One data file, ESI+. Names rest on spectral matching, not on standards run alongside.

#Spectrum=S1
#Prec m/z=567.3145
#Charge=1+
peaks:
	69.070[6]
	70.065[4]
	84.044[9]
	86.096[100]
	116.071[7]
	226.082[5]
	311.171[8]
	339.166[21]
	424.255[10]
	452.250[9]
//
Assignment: Ion C26H43N6O8+, likely [M+H]+ of C26H42N6O8; structure open. Class: Polypeptides. It comes off at 4.5 min.
Chance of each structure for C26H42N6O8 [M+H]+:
- CCC(C)C(NC(=O)C(CC(N)=O)NC(=O)C1CCC(=O)N1)C(=O)NC(C(=O)N1CCCC1C(=O)O)C(C)CC (in silico): 0.14
- none of these: 0.86
Assigned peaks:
- 452.250 C21H34N5O6+
- 424.255 C20H34N5O5+
- 339.166 C15H23N4O5+
- 226.082 C9H12N3O4+
- 116.071 C5H10NO2+
- 86.096 C5H12N+
- 84.044 C4H6NO+
- 70.065 C4H8N+
- 69.070 C5H9+

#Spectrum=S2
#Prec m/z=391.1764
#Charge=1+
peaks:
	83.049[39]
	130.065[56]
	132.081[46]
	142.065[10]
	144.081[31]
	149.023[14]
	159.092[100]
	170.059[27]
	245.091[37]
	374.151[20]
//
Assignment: Formula C22H22N4O3, ion [M+H]+. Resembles H-trp-trp-oh (NC(Cc1c[nH]c2ccccc12)C(=O)NC(Cc1c[nH]c2ccccc12)C(=O)O) but not peak for peak; possibly an isomer. Class: Organic acids and derivatives / Carboxylic acids and derivatives. It comes off at 4.3 min.
Assigned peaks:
- 374.151 C22H20N3O3+
- 245.091 C13H13N2O3+
- 170.059 C11H8NO+
- 159.092 C10H11N2+
- 149.023 C8H5O3+
- 144.081 C10H10N+
- 132.081 C9H10N+
- 130.065 C9H8N+

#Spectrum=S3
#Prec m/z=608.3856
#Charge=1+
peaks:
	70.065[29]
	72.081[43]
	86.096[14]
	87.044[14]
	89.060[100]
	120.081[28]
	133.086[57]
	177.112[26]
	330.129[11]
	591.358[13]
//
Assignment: Composition C26H58NO14+; not identified further. It comes off at 4.3 min.
Assigned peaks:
- 591.358 C26H55O14+
- 177.112 C8H17O4+
- 133.086 C6H13O3+
- 89.060 C4H9O2+
- 87.044 C4H7O2+

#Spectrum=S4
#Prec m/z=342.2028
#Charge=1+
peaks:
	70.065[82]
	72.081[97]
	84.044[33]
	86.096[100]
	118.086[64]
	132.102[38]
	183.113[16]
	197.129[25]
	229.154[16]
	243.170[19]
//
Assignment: Composition C16H28N3O5+; not identified further. It comes off at 4.3 min.
Assigned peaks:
- 243.170 C12H23N2O3+
- 229.154 C11H21N2O3+
- 197.129 C10H17N2O2+
- 183.113 C9H15N2O2+
- 132.102 C6H14NO2+
- 118.086 C5H12NO2+
- 86.096 C5H12N+
- 84.044 C4H6NO+
- 72.081 C4H10N+
- 70.065 C4H8N+

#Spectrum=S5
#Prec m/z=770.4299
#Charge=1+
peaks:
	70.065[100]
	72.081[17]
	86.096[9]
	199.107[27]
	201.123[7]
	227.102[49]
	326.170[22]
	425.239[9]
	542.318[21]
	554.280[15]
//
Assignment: Ion C35H60N7O12+, likely [M+H]+ of C35H59N7O12; structure open. It comes off at 4.5 min.
Assigned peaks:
- 227.102 C10H15N2O4+
- 201.123 C9H17N2O3+
- 199.107 C9H15N2O3+
- 86.096 C5H12N+
- 72.081 C4H10N+
- 70.065 C4H8N+

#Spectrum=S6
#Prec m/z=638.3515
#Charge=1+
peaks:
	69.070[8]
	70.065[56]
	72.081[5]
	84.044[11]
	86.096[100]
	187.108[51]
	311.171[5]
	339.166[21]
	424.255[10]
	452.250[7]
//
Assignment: Ion C29H48N7O9+, likely [M+H]+ of C29H47N7O9; structure open. Class: Polypeptides. It comes off at 4.3 min.
Chance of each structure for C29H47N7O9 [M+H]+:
- CCC(C)C(NC(=O)C(CC(N)=O)NC(=O)C1CCC(=O)N1)C(=O)NC(C(=O)N1CCCC1C(=O)NC(C)C(=O)O)C(C)CC (in silico): 0.17
- none of these: 0.83
Assigned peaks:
- 452.250 C21H34N5O6+
- 187.108 C8H15N2O3+
- 86.096 C5H12N+
- 84.044 C4H6NO+
- 72.081 C4H10N+
- 70.065 C4H8N+
- 69.070 C5H9+

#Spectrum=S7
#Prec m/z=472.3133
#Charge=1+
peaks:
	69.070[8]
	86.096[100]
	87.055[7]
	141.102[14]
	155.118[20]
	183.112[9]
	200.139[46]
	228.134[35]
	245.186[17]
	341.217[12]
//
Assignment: Ion C22H42N5O6+, likely [M+H]+ of C22H41N5O6; structure open. It comes off at 4.4 min.
Assigned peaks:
- 341.217 C16H29N4O4+
- 245.186 C12H25N2O3+
- 228.134 C10H18N3O3+
- 200.139 C9H18N3O2+
- 183.112 C9H15N2O2+
- 155.118 C8H15N2O+
- 141.102 C7H13N2O+
- 87.055 C3H7N2O+
- 86.096 C5H12N+
- 69.070 C5H9+

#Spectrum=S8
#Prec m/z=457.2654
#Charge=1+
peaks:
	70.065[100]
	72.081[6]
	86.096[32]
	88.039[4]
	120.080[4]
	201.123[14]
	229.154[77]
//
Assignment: Composition C21H37N4O7+; not identified further. Class: Polypeptides. It comes off at 4.3 min.
Assigned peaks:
- 229.154 C11H21N2O3+
- 201.123 C9H17N2O3+
- 120.080 C8H10N+
- 88.039 C3H6NO2+
- 86.096 C5H12N+
- 72.081 C4H10N+
- 70.065 C4H8N+

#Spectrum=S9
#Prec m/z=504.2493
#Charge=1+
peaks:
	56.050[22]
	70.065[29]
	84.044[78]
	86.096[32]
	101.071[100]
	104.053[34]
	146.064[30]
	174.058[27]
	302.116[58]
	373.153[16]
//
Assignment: Ion C21H38N5O7S+, likely [M+H]+ of C21H37N5O7S; structure open. Class: Carboxylic acids and derivatives. It comes off at 4.3 min.
Chance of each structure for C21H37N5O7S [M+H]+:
- CSCCC(NC(C)=O)C(=O)NC(CCC(N)=O)C(=O)NC(C)C(=O)NC(CC(C)C)C(=O)O (in silico): 0.07
- CCC(C)C(NC(=O)C(C)NC(=O)C(CCC(N)=O)NC(=O)C(CCSC)NC(C)=O)C(=O)O (in silico): 0.03
- none of these: 0.90
Assigned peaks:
- 373.153 C15H25N4O5S+
- 302.116 C12H20N3O4S+
- 174.058 C7H12NO2S+
- 146.064 C6H12NOS+
- 104.053 C4H10NS+
- 101.071 C4H9N2O+
- 86.096 C5H12N+
- 84.044 C4H6NO+
- 70.065 C4H8N+
- 56.050 C3H6N+

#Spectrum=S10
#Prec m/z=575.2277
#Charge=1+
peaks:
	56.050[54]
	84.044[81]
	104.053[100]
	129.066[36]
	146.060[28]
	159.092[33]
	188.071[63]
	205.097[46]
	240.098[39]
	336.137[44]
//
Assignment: Ion C26H35N6O7S+, likely [M+H]+ of C26H34N6O7S; structure open. Class: Polypeptides. It comes off at 4.3 min.
Chance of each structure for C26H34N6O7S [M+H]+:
- CSCCC(NC(=O)C(CCC(N)=O)NC(=O)C1CCC(=O)N1)C(=O)NC(Cc1c[nH]c2ccccc12)C(=O)O (in silico): 0.23
- none of these: 0.77
Assigned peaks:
- 240.098 C10H14N3O4+
- 205.097 C11H13N2O2+
- 188.071 C11H10NO2+
- 159.092 C10H11N2+
- 146.060 C9H8NO+
- 129.066 C5H9N2O2+
- 104.053 C4H10NS+
- 84.044 C4H6NO+
- 56.050 C3H6N+

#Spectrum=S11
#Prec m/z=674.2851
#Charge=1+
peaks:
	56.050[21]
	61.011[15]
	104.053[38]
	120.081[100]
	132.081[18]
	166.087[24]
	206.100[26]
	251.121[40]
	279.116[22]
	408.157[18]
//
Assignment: Ion C32H44N5O9S+, likely [M+H]+ of C32H43N5O9S; structure open. Class: Carboxylic acids and derivatives. It comes off at 4.4 min.
Chance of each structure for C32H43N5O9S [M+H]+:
- CSCCC(N)C(=O)NC(Cc1ccccc1)C(=O)NC(CCC(=O)O)C(=O)NC(C(=O)NC(Cc1ccccc1)C(=O)O)C(C)O (in silico): 0.21
- none of these: 0.79
Assigned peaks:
- 408.157 C19H26N3O5S+
- 251.121 C13H19N2OS+
- 206.100 C12H16NS+
- 166.087 C9H12NO2+
- 132.081 C9H10N+
- 120.081 C8H10N+
- 104.053 C4H10NS+
- 61.011 C2H5S+
- 56.050 C3H6N+

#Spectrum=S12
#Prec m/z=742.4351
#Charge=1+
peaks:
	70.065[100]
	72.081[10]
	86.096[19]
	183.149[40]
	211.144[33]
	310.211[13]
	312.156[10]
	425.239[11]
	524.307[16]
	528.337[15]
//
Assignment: Ion C34H60N7O11+, likely [M+H]+ of C34H59N7O11; structure open. Class: Carboxylic acids and derivatives. It comes off at 4.5 min.
Assigned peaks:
- 211.144 C11H19N2O2+
- 183.149 C10H19N2O+
- 86.096 C5H12N+
- 72.081 C4H10N+
- 70.065 C4H8N+

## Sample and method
Organism or sample type: Homo sapiens
Mass spectrometer: Q Exactive
Treatment: after Trikafta
Clinical group: cystic fibrosis
Project: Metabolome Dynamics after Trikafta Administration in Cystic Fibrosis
Keywords: Cystic fibrosis, TRIKAFTA
Accession: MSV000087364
